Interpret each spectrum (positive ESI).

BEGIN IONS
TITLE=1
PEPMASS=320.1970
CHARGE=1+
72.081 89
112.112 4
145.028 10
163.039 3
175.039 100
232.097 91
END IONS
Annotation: Ion C17H26N3O3+, likely [M+H]+ of C17H25N3O3; structure open. (p = 0.98). tR 198 s.
Assigned peaks: 232.097 C13H14NO3+ (C4H12N2 lost); 175.039 C10H7O3+; 145.028 C9H5O2+; 72.081 C4H10N+
Chance of each structure for C17H25N3O3 [M+H]+: NCCCNCCCCNC(=O)C=Cc1ccc2c(c1)OCO2 (in silico) (0.16); other (0.84)

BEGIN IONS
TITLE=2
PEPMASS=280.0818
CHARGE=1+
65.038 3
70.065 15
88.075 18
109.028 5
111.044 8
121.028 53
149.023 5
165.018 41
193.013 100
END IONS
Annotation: Ion C13H14NO6+; neutral C13H13NO6, RDBE 8; structure open. tR 159 s.
Assigned peaks: 193.013 C9H5O5+ (C4H9NO lost); 165.018 C8H5O4+; 149.023 C8H5O3+; 121.028 C7H5O2+; 111.044 C6H7O2+; 109.028 C6H5O2+; 70.065 C4H8N+

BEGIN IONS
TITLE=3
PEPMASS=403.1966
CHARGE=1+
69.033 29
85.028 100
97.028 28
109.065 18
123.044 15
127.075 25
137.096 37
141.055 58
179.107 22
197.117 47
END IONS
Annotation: The ion is C19H31O9+. (p = 0.99). tR 225 s.
Assigned peaks: 197.117 C11H17O3+; 179.107 C11H15O2+; 141.055 C7H9O3+; 137.096 C9H13O+; 127.075 C7H11O2+; 123.044 C7H7O2+; 109.065 C7H9O+; 97.028 C5H5O2+; 85.028 C4H5O2+; 69.033 C4H5O+

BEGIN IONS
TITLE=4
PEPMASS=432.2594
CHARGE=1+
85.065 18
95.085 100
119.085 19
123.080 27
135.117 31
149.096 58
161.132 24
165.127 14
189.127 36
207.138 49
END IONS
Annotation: Ion C21H38NO8+, likely [M+NH4]+ of C21H34O8; structure open. (p = 0.91). tR 237 s.
Assigned peaks: 207.138 C13H19O2+; 189.127 C13H17O+; 165.127 C11H17O+; 161.132 C12H17+; 149.096 C10H13O+; 135.117 C10H15+; 123.080 C8H11O+; 119.085 C9H11+; 95.085 C7H11+; 85.065 C5H9O+

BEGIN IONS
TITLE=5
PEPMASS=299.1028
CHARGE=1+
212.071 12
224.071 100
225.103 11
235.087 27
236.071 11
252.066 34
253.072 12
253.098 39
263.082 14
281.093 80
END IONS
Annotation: Ion C16H15N2O4+, likely [M+H]+ of C16H14N2O4; structure open. (p = 0.96). tR 185 s.
Assigned peaks: 253.072 C15H11NO3+•; 252.066 C15H10NO3+ (CH5NO lost); 235.087 C15H11N2O+ (CH2O2 + H2O lost); 225.103 C14H13N2O+ (C2H2O3 lost); 224.071 C14H10NO2+ (C2H5NO2 lost)

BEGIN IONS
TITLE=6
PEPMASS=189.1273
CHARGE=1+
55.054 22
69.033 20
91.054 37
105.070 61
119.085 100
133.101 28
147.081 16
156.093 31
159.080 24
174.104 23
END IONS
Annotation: The ion is C13H17O+. (p = 1.00). tR 238 s.
Assigned peaks: 174.104 C12H14O+•; 159.080 C11H11O+ (C2H6 lost); 156.093 C12H12+•; 147.081 C10H11O+ (C3H6 lost); 133.101 C10H13+ (C3H4O lost); 119.085 C9H11+ (C4H6O lost); 105.070 C8H9+ (C5H8O lost); 91.054 C7H7+ (C6H10O lost); 69.033 C4H5O+; 55.054 C4H7+

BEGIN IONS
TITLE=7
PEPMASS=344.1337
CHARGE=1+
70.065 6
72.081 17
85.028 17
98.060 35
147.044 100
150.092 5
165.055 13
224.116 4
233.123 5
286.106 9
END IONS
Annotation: The ion is C15H22NO8+. (p = 0.99). tR 205 s.
Assigned peaks: 165.055 C9H9O3+; 147.044 C9H7O2+; 85.028 C4H5O2+

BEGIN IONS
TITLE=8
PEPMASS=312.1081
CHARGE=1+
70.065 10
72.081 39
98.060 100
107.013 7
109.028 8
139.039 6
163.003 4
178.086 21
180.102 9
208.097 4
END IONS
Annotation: The ion is C14H18NO7+. This ion alone may not settle the call. (p = 0.93). tR 205 s.
Assigned peaks: 180.102 C10H14NO2+; 178.086 C10H12NO2+; 139.039 C7H7O3+; 109.028 C6H5O2+; 98.060 C5H8NO+; 72.081 C4H10N+; 70.065 C4H8N+

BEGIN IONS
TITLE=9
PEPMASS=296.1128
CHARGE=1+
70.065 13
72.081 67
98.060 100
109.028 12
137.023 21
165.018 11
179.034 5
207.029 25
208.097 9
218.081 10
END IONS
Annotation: Ion C14H18NO6+, likely [M+H]+ of C14H17NO6; structure open. (p = 0.87). tR 232 s.
Assigned peaks: 218.081 C12H12NO3+ (C2H6O3 lost); 208.097 C11H14NO3+ (C3H4O3 lost); 207.029 C10H7O5+ (C4H11NO lost); 179.034 C9H7O4+; 165.018 C8H5O4+; 137.023 C7H5O3+; 109.028 C6H5O2+; 98.060 C5H8NO+; 72.081 C4H10N+; 70.065 C4H8N+

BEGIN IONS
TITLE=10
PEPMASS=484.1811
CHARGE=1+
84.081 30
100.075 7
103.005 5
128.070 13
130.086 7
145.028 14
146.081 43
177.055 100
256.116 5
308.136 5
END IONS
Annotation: Ion C22H30NO11+, likely [M+H]+ of C22H29NO11; structure open. (p = 0.93). tR 222 s.
Assigned peaks: 256.116 C12H18NO5+; 177.055 C10H9O3+; 146.081 C6H12NO3+; 145.028 C9H5O2+; 130.086 C6H12NO2+; 128.070 C6H10NO2+; 100.075 C5H10NO+; 84.081 C5H10N+

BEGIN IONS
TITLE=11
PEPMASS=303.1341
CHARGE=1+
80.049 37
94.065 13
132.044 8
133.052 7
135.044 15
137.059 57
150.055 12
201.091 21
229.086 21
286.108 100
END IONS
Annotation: The ion is C16H19N2O4+. (p = 0.96). tR 188 s.
Assigned peaks: 286.108 C16H16NO4+ (NH3 lost); 229.086 C14H13O3+ (C2H6N2O lost); 201.091 C13H13O2+; 150.055 C8H8NO2+; 137.059 C8H9O2+; 135.044 C8H7O2+; 132.044 C8H6NO+; 94.065 C6H8N+; 80.049 C5H6N+

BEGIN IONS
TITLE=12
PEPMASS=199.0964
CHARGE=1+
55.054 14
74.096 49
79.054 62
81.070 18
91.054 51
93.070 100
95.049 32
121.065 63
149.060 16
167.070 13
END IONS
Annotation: Ion C10H15O4+, likely [M+H]+ of C10H14O4; structure open. (p = 0.94). tR 176 s.
Assigned peaks: 167.070 C9H11O3+ (CH4O lost); 149.060 C9H9O2+ (CH6O2 lost); 121.065 C8H9O+ (C2H6O3 lost); 95.049 C6H7O+; 93.070 C7H9+; 91.054 C7H7+; 81.070 C6H9+; 79.054 C6H7+; 55.054 C4H7+

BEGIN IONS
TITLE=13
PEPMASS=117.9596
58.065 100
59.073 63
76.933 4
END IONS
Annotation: No annotation. tR 181 s.

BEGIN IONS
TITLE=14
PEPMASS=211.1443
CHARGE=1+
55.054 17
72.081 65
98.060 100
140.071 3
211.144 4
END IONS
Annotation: The ion is C11H19N2O2+. Class: Pyrrolidines. (p = 0.99). tR 231 s.
Assigned peaks: 211.144 C11H19N2O2+ precursor; 98.060 C5H8NO+; 72.081 C4H10N+; 55.054 C4H7+

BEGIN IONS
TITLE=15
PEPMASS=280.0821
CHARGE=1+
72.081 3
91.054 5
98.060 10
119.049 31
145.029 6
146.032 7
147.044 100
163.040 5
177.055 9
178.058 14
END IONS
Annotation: The ion is C13H14NO6+. Class: Carboxylic acids and derivatives. (p = 0.99). tR 209 s.
Assigned peaks: 177.055 C10H9O3+; 147.044 C9H7O2+; 145.029 C9H5O2+; 119.049 C8H7O+; 98.060 C5H8NO+; 91.054 C7H7+

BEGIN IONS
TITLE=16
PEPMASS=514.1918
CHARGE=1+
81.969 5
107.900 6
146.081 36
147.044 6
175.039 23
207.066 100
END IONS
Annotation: The ion is C23H32NO12+. Class: Cinnamic acids and derivatives. (p = 0.99). tR 226 s.
Assigned peaks: 207.066 C11H11O4+; 175.039 C10H7O3+; 147.044 C9H7O2+; 146.081 C6H12NO3+

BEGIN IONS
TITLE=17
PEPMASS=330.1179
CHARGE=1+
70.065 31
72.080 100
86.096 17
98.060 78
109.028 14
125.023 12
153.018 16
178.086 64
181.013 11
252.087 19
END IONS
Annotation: The ion is C14H20NO8+. (p = 0.99). tR 224 s.
Assigned peaks: 181.013 C8H5O5+; 178.086 C10H12NO2+; 153.018 C7H5O4+; 125.023 C6H5O3+; 109.028 C6H5O2+; 98.060 C5H8NO+; 86.096 C5H12N+; 72.080 C4H10N+; 70.065 C4H8N+

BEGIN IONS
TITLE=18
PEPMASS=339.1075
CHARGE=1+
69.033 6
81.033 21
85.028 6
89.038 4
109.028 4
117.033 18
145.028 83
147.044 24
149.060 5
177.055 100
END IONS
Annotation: The ion is C16H19O8+. Class: Cinnamic acids and derivatives. (p = 1.00). tR 230 s.
Assigned peaks: 177.055 C10H9O3+; 149.060 C9H9O2+; 147.044 C9H7O2+; 145.028 C9H5O2+; 117.033 C8H5O+; 89.038 C7H5+; 85.028 C4H5O2+; 81.033 C5H5O+; 69.033 C4H5O+

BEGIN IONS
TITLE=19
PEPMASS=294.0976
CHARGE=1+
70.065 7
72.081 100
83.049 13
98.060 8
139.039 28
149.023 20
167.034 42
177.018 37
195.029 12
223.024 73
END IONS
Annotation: Ion formula probably C14H16NO6+. (p = 0.58). tR 189 s.
Assigned peaks: 223.024 C10H7O6+ (C4H9N lost); 195.029 C9H7O5+ (C5H9NO lost); 177.018 C9H5O4+; 167.034 C8H7O4+; 149.023 C8H5O3+; 139.039 C7H7O3+; 98.060 C5H8NO+; 83.049 C5H7O+; 72.081 C4H10N+; 70.065 C4H8N+

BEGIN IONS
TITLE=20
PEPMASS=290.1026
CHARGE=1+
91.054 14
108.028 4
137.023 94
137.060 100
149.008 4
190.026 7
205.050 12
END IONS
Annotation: The ion is C15H16NO5+. (p = 1.00). tR 197 s.
Assigned peaks: 205.050 C11H9O4+ (C4H7NO lost); 137.060 C8H9O2+; 137.023 C7H5O3+; 91.054 C7H7+

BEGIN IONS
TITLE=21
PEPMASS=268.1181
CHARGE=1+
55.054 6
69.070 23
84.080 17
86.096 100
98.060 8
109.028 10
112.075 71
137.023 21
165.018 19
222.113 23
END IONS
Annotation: Ion C13H18NO5+, likely [M+H]+ of C13H17NO5; structure open. (p = 0.95). tR 219 s.
Assigned peaks: 222.113 C12H16NO3+ (CH2O2 lost); 165.018 C8H5O4+; 137.023 C7H5O3+; 112.075 C6H10NO+; 109.028 C6H5O2+; 98.060 C5H8NO+; 86.096 C5H12N+; 84.080 C5H10N+; 69.070 C5H9+; 55.054 C4H7+

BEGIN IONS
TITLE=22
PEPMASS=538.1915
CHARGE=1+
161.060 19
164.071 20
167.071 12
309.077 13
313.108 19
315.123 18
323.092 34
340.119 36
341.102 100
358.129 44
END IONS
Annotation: Ion C25H32NO12+, likely [M+H]+ of C25H31NO12; structure open. (p = 0.97). tR 165 s.
Assigned peaks: 358.129 C19H20NO6+; 341.102 C19H17O6+; 315.123 C18H19O5+; 167.071 C9H11O3+; 164.071 C9H10NO2+; 161.060 C10H9O2+

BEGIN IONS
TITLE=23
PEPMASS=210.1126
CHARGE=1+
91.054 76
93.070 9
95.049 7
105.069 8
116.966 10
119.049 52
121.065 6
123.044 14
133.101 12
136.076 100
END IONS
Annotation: C11H15NO3, seen as [M+H]+; assigned to Tyrosine ethyl ester, CCOC(=O)C(N)Cc1ccc(O)cc1. Class: Carboxylic acids and derivatives. (p = 0.91). tR 188 s.
Assigned peaks: 136.076 C8H10NO+ tyrosine immonium; 133.101 C10H13+ (CH3NO3 lost); 123.044 C7H7O2+ (C4H9NO lost); 121.065 C8H9O+ (C3H7NO2 lost); 119.049 C8H7O+ (C3H9NO2 lost); 105.069 C8H9+; 95.049 C6H7O+; 93.070 C7H9+; 91.054 C7H7+ benzyl/tropylium
Chance of each structure for C11H15NO3 [M+H]+: Tyrosine ethyl ester, CCOC(=O)C(N)Cc1ccc(O)cc1 (0.91); other (0.09)

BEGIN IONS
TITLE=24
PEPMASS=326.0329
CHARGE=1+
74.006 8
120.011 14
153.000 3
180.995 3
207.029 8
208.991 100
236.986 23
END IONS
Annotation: Ion C13H12NO7S+, likely [M+H]+ of C13H11NO7S; structure open. Class: Carboxylic acids and derivatives. (p = 0.97). tR 192 s.
Assigned peaks: 208.991 C9H5O4S+; 207.029 C10H7O5+; 120.011 C3H6NO2S+; 74.006 C2H4NS+
Chance of each structure for C13H11NO7S [M+H]+: NC(CSC1C(=O)C(=O)c2c(O)ccc(O)c2C1=O)C(=O)O (in silico) (0.11); other (0.89)

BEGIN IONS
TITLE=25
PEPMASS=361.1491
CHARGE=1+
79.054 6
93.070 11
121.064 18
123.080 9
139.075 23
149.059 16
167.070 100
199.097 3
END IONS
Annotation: Ion C16H25O9+, likely [M+H]+ of C16H24O9; structure open. (p = 0.96). tR 176 s.
Assigned peaks: 167.070 C9H11O3+; 149.059 C9H9O2+; 139.075 C8H11O2+; 123.080 C8H11O+; 121.064 C8H9O+; 93.070 C7H9+; 79.054 C6H7+
Chance of each structure for C16H24O9 [M+H]+: COC(=O)C1=COC(OC2OC(CO)C(O)C(O)C2O)C2CCCC12 (in silico) (0.13); other (0.87)

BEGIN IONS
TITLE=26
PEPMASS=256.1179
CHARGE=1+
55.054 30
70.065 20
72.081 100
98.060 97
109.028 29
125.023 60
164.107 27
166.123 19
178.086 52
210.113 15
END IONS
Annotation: The ion is C12H18NO5+. (p = 0.99). tR 231 s.
Assigned peaks: 178.086 C10H12NO2+ (C2H6O3 lost); 166.123 C10H16NO+ (C2H2O4 lost); 164.107 C10H14NO+ (C2H4O4 lost); 125.023 C6H5O3+; 109.028 C6H5O2+; 98.060 C5H8NO+; 72.081 C4H10N+; 70.065 C4H8N+; 55.054 C4H7+

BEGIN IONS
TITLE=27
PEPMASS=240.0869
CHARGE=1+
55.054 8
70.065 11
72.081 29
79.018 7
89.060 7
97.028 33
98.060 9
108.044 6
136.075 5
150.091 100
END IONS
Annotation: Ion formula probably C11H14NO5+. (p = 0.69). tR 166 s.
Assigned peaks: 150.091 C9H12NO+ (C2H2O4 lost); 136.075 C8H10NO+; 108.044 C6H6NO+; 98.060 C5H8NO+; 97.028 C5H5O2+; 89.060 C4H9O2+; 79.018 C5H3O+; 72.081 C4H10N+; 70.065 C4H8N+; 55.054 C4H7+
Chance of each structure for C11H13NO5 [M+H]+: 2-[(carboxymethyl)(methyl)amino]-5-methoxybenzoic acid, COc1ccc(N(C)CC(=O)O)c(C(=O)O)c1 (0.13); other (0.87)

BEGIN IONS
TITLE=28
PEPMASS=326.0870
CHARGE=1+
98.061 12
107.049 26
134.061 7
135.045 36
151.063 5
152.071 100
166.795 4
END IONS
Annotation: No annotation. tR 187 s.

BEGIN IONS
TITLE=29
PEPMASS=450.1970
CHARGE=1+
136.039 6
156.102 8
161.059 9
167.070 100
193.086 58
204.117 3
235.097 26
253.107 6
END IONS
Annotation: The ion is C19H32NO11+. (p = 0.97). tR 200 s.
Assigned peaks: 253.107 C13H17O5+; 235.097 C13H15O4+; 193.086 C11H13O3+; 167.070 C9H11O3+; 161.059 C10H9O2+; 156.102 C8H14NO2+

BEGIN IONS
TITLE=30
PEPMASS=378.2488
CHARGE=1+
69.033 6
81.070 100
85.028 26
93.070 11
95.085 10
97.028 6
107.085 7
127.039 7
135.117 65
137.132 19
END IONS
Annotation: Ion C18H36NO7+, likely [M+NH4]+ of C18H32O7; structure open. (p = 0.99). tR 233 s.
Assigned peaks: 137.132 C10H17+; 135.117 C10H15+; 127.039 C6H7O3+; 107.085 C8H11+; 97.028 C5H5O2+; 95.085 C7H11+; 93.070 C7H9+; 85.028 C4H5O2+; 81.070 C6H9+; 69.033 C4H5O+

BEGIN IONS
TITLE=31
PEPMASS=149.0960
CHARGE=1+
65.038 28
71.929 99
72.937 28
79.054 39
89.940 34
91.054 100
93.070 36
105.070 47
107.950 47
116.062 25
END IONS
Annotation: The ion is C10H13O+. (p = 0.94). tR 238 s.
Assigned peaks: 116.062 C9H8+•; 105.070 C8H9+ (C2H4O lost); 93.070 C7H9+ (C3H4O lost); 91.054 C7H7+ (C3H6O lost); 79.054 C6H7+ (C4H6O lost); 65.038 C5H5+ (C5H8O lost)

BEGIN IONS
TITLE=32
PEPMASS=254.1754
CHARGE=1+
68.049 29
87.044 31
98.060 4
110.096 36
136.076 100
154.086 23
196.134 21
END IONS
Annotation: The ion is C14H24NO3+. (p = 0.93). tR 197 s.
Assigned peaks: 196.134 C11H18NO2+ (C3H6O lost); 154.086 C8H12NO2+; 136.076 C8H10NO+; 110.096 C7H12N+; 98.060 C5H8NO+; 87.044 C4H7O2+; 68.049 C4H6N+

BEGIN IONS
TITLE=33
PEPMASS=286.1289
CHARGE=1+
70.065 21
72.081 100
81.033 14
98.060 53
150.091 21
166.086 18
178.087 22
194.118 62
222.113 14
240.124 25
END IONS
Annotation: The ion is C13H20NO6+. (p = 0.96). tR 210 s.
Assigned peaks: 194.118 C11H16NO2+ (C2H4O4 lost); 178.087 C10H12NO2+; 166.086 C9H12NO2+; 150.091 C9H12NO+; 98.060 C5H8NO+; 81.033 C5H5O+; 72.081 C4H10N+; 70.065 C4H8N+

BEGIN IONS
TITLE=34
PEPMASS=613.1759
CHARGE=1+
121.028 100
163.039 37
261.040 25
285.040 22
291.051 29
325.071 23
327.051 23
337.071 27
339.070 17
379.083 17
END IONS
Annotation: Ion C27H33O16+, likely [M+H]+ of C27H32O16; structure open. (p = 0.97). tR 197 s.
Assigned peaks: 339.070 C15H15O9+; 325.071 C18H13O6+; 261.040 C13H9O6+; 163.039 C9H7O3+; 121.028 C7H5O2+
Chance of each structure for C27H32O16 [M+H]+: O=C(CC(=O)c1c(O)c(C2OC(CO)C(O)C(O)C2O)c(O)c(C2OC(CO)C(O)C(O)C2O)c1O)c1ccc(O)cc1 (0.48); O=C1CC(O)(c2ccc(O)cc2)Oc2c1c(O)c(C1OC(CO)C(O)C(O)C1O)c(O)c2C1OC(CO)C(O)C(O)C1O (0.11); other (0.41)

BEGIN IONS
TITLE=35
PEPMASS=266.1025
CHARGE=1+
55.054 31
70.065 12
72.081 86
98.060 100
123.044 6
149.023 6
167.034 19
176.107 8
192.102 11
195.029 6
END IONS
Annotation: Ion C13H16NO5+, likely [M+H]+ of C13H15NO5; structure open. (p = 0.97). tR 214 s.
Assigned peaks: 195.029 C9H7O5+ (C4H9N lost); 192.102 C11H14NO2+ (C2H2O3 lost); 176.107 C11H14NO+ (C2H2O4 lost); 167.034 C8H7O4+ (C5H9NO lost); 149.023 C8H5O3+; 123.044 C7H7O2+; 98.060 C5H8NO+; 72.081 C4H10N+; 70.065 C4H8N+; 55.054 C4H7+

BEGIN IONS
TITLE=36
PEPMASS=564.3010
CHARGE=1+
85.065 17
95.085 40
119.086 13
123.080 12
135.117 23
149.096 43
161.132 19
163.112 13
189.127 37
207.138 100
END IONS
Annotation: Ion C26H46NO12+, likely [M+NH4]+ of C26H42O12; structure open. (p = 0.97). tR 235 s.
Assigned peaks: 207.138 C13H19O2+; 189.127 C13H17O+; 163.112 C11H15O+; 161.132 C12H17+; 149.096 C10H13O+; 135.117 C10H15+; 123.080 C8H11O+; 119.086 C9H11+; 95.085 C7H11+; 85.065 C5H9O+

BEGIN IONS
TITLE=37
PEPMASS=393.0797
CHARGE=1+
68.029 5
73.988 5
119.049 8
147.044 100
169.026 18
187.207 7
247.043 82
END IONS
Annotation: Ion C16H18NaO10+, likely [M+Na]+ of C16H18O10; structure open. (p = 0.98). tR 207 s.
Assigned peaks: 169.026 C9H6NaO2+; 147.044 C9H7O2+; 119.049 C8H7O+

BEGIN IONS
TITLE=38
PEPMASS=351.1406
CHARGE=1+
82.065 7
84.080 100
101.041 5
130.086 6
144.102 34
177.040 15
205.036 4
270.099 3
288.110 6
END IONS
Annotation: Ion C14H27N2O4S2+, likely [M+H]+ of C14H26N2O4S2; structure open. (p = 0.90). tR 180 s.
Assigned peaks: 177.040 C7H13OS2+; 144.102 C7H14NO2+; 130.086 C6H12NO2+; 101.041 C5H9S+; 84.080 C5H10N+; 82.065 C5H8N+

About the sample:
Species: Piper
Acquired on: Orbitrap ID-X
Preparation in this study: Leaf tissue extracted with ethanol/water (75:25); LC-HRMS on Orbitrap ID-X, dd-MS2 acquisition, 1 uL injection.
Material: leaf
Method: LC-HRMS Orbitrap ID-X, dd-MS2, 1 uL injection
Extract: ethanol/water 75:25
Data set: Piper Plants LC-HRMS Screening
Accession: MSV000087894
